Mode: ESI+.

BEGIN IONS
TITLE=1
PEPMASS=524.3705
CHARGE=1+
104.1073 17 C5H14NO+
124.9997 5 C2H6O4P+
184.0731 100
185.0771 5
258.1094 2
341.3057 5 C21H41O3+ loss of C5H14NO4P
506.3618 3
524.3712 10 precursor
END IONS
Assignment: Level 3: LPC 18:0 | C26H54NO7P | [M+H]+. RT 7.4 min.

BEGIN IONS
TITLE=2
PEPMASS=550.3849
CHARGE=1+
86.0964 2
104.1066 18 C5H14NO+
125.0006 3
184.0731 100
185.0778 10
258.1108 2
367.3213 5 C23H43O3+ loss of C5H14NO4P
532.3738 3
550.3856 16 precursor
END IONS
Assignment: Level 3: LPC 20:1 | C28H56NO7P | [M+H]+. RT 7.5 min.

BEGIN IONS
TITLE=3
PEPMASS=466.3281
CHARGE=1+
155.0090 5
294.3144 100 C20H40N+ loss of C3H9O6P
295.3175 19
312.3253 21 C20H42NO+ loss of C3H7O5P
313.3282 4
392.2903 5
448.3160 2
466.3244 3 precursor
END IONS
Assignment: Likely formula C23H48NO6P ([M+H]+, ion C23H49NO6P+). Likely class: Glycerophospholipids. (p = 0.98). RT 7.6 min.
Ranked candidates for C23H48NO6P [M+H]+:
- CCCCCCCCC=CCCCCCCCCNCCOP(=O)(O)OCC(O)CO (in silico) (0.09)
- something else (0.91)

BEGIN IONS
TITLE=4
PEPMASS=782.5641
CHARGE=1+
146.9817 16 C2H5NaO4P+
164.9905 4
184.0734 100
184.1234 2
185.0741 4
389.3000 4
577.5177 4
578.5262 2
597.4782 2
599.4987 9 C37H68NaO4+ loss of C5H14NO4P
600.5002 5
721.4692 5
722.4965 2
723.4941 5 C39H73NaO8P+ loss of C3H9N
724.4942 3
725.5024 3
780.5604 2
782.5630 17
END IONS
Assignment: The ion is C42H82NNaO8P+. Likely class: Glycerophospholipids. (p = 0.97). RT 8.2 min.

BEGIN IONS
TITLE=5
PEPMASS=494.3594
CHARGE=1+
98.9840 3
155.0103 4 C3H8O5P+
322.3462 100 C22H44N+ loss of C3H9O6P
323.3496 25
324.3544 4
340.3542 21
341.3600 6
494.3569 6 precursor
END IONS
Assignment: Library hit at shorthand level: LPE O-20:1 | C25H52NO6P | [M+H]+. Double-bond position and branching are not determined. (ether lysophosphatidylethanolamine). RT 8.4 min.

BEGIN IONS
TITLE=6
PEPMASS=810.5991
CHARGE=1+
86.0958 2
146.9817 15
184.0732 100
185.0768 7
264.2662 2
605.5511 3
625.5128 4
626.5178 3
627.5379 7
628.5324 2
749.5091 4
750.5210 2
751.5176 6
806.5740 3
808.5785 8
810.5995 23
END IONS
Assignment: Likely formula C46H84NO8P ([M+H]+, ion C46H85NO8P+). Likely class: Glycerophospholipids. (p = 0.92). RT 8.5 min.

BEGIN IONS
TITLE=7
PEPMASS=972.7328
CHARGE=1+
184.0663 4
227.2109 5
252.2847 4
264.2342 4
264.2696 38
265.2710 9
280.2631 4
282.2823 9
337.1066 6 C20H17O5+
385.1882 4
502.5421 4
600.6082 9 C41H78NO+
600.6589 4
612.6096 20 C42H78NO+
613.5978 6
615.6262 5
630.6156 100 C42H80NO2+
631.6185 51
632.6234 12
648.6168 7
650.6343 5
756.5597 7 C42H78NO10+
757.5391 8
773.0475 4
845.0882 4
954.7224 33 C54H100NO12+ loss of H2O
955.7218 9
956.7278 4
END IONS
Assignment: Likely formula C54H101NO13 ([M+H]+, ion C54H102NO13+). Likely class: Sphingolipids. (p = 0.94). RT 8.7 min.

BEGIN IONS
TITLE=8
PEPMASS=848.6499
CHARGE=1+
117.0883 9
184.0737 100
185.0747 20
186.1050 9
207.0584 6
299.1921 7
337.2222 7
371.1123 6
478.3332 8
501.3068 7
504.3403 9
505.3875 9
511.2763 9
522.2520 7
528.2693 7
570.4175 6
588.4407 7
628.6038 8 C42H78NO2+
667.5298 6
669.4432 7
723.4979 8
734.5957 7
782.5828 8 C48H81NO5P+ loss of C2H10O2
783.5696 9
807.9920 16
809.0128 8
846.6307 8
848.6530 16 precursor
END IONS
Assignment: ether phosphatidylcholine; PC O-42:6; C50H90NO7P; [M+H]+. Only the total of carbons and double bonds is known. RT 8.9 min.

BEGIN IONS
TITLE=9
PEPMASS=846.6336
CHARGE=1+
133.0648 7 C9H9O+
137.0587 6 C8H9O2+
184.0720 100
184.1077 6
184.1319 8
185.0777 12
193.1520 9
243.1644 6
273.0069 6
291.0100 8
302.0074 5
308.3636 5
322.0082 8
341.0235 6
478.3251 6
522.3303 7
597.4905 9
665.5126 6
666.4132 7
686.5673 6
780.5444 8
782.5630 9
785.5374 6
791.5643 7
809.0054 7
842.5586 8
844.6512 6
846.6389 18 precursor
END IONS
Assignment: Lipid: PC O-42:7 (C50H88NO7P, [M+H]+). RT 9.3 min.

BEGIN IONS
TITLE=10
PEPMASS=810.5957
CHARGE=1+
146.9802 14
184.0732 100
185.0748 7
603.5355 4
623.5030 3
624.5044 3
625.5159 5 C34H74O7P+ loss of C12H11NO
626.5236 3
627.5295 5
747.4803 2
749.5110 7
751.5136 2
806.5587 2
807.5693 6
808.5828 12
810.6011 14 precursor
END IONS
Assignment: Likely formula C46H84NO8P ([M+H]+, ion C46H85NO8P+). Likely class: Glycerophospholipids. (p = 0.93). RT 9.5 min.

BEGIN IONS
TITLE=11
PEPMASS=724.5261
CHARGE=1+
95.0868 5
97.0662 5
105.0680 4
119.0857 4 C9H11+
121.1009 8 C9H13+
129.0546 4
133.1013 7 C10H13+
146.9804 7
184.0735 49
185.0765 4
203.1794 8 C15H23+
266.2838 11 C18H36N+
269.2248 10
279.2673 16 C19H35O+
280.2667 4
337.2744 15 C21H37O3+
361.2735 100 C23H37O3+
362.2771 22
363.2875 11
364.2601 31 C18H39NO4P+
365.2642 7
390.2770 4
542.4899 42
543.4931 13
544.4948 4
583.5114 7
666.4818 28
667.4836 17
END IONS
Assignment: The ion is C41H75NO7P+. Likely class: Glycerophospholipids. (p = 0.99). RT 9.7 min.

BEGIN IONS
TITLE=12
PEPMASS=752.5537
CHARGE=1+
109.1023 10
119.0842 7
121.1022 10
146.9823 56 C2H5NaO4P+
184.0725 100
186.0761 7
269.2259 8 C20H29+
337.2732 17 C21H37O3+
361.2718 69 C21H38NaO3+
362.2762 12
363.2904 13 C23H39O3+
364.2565 11
387.2871 38 C23H40NaO3+
388.2915 17
389.3024 16 C23H42NaO3+
390.2737 31 C18H42NNaO4P+
549.4966 8
551.5073 30 C38H65NO+•
571.4654 20
573.4860 48
574.4883 7
609.5170 12
610.5203 14 C40H68NO3+ loss of CH12NaO4P
611.5356 9 C39H72NaO3+ loss of C2H8NO4P
612.5370 9
695.4615 13
697.4749 53
698.4860 8
END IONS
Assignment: The ion is C41H80NNaO7P+. Likely class: Glycerophospholipids. Another ion of the same compound would help confirm this. (p = 0.91). RT 9.7 min.

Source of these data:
Organism or sample type: Homo sapiens
Mass spectrometer: maXis
Clinical group: cystic fibrosis
Material: sputum
Extract: ethyl acetate and methanol
Method: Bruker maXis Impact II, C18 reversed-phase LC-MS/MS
Data set: Longitudinal CF Sputum Samples
Keywords: Cystic Fibrosis
